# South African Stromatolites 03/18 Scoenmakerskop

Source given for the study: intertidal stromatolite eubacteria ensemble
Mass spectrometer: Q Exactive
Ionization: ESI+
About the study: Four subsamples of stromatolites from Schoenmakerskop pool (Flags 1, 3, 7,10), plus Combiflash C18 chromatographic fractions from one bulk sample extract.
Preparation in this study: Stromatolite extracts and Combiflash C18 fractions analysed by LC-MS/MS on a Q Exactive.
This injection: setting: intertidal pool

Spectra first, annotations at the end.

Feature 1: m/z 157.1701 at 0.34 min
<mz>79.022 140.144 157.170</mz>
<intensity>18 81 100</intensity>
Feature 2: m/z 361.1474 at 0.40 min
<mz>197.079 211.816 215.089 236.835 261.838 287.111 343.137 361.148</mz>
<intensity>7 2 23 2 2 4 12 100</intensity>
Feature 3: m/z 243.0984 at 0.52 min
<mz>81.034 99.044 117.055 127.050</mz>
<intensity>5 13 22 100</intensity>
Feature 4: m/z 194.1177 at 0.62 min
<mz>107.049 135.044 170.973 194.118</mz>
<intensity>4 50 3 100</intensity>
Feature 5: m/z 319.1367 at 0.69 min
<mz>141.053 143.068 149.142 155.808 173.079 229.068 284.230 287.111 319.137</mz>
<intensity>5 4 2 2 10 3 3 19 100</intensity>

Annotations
1 (157.1701): C9H21N2+; most likely C9H20N2 as [M+H]+. No structure assigned. (p = 0.75).
Ranked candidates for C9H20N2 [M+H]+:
- 4-Amino-2,2,6,6-tetramethylpyridine, CC1(C)CC(N)CC(C)(C)N1: 0.17
- none of these: 0.83
Fragment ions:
- 140.144 C9H18N+ (NH3 lost)
- 157.170 C9H21N2+ precursor
2 (361.1474): Tentative composition C14H26NaO9+. (p = 0.51).
Fragment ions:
- 197.079 C8H14NaO4+
- 215.089 C8H16NaO5+
- 287.111 C11H20NaO7+ (C3H6O2 lost)
- 343.137 C14H24NaO8+ (H2O lost)
- 361.148 C14H26NaO9+ precursor
3 (243.0984): Putatively Thymidine (C10H14N2O5, [M+H]+): Cc1cn(C2CC(O)C(CO)O2)c(=O)[nH]c1=O.
Fragment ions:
- 81.034 C5H5O+
- 99.044 C5H7O2+
- 117.055 C5H9O3+
- 127.050 C5H7N2O2+
4 (194.1177): The ion is C11H16NO2+. (p = 0.99).
Fragment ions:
- 107.049 C7H7O+ (C4H9NO lost)
- 135.044 C8H7O2+ (C3H9N lost)
- 194.118 C11H16NO2+ precursor
5 (319.1367): C12H24NaO8+; most likely C12H24O8 as [M+Na]+. No structure assigned.
Fragment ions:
- 141.053 C5H10NaO3+
- 143.068 C5H12NaO3+
- 173.079 C6H14NaO4+
- 229.068 C8H14NaO6+ (C4H10O2 lost)
- 287.111 C11H20NaO7+ (CH4O lost)
- 319.137 C12H24NaO8+ precursor
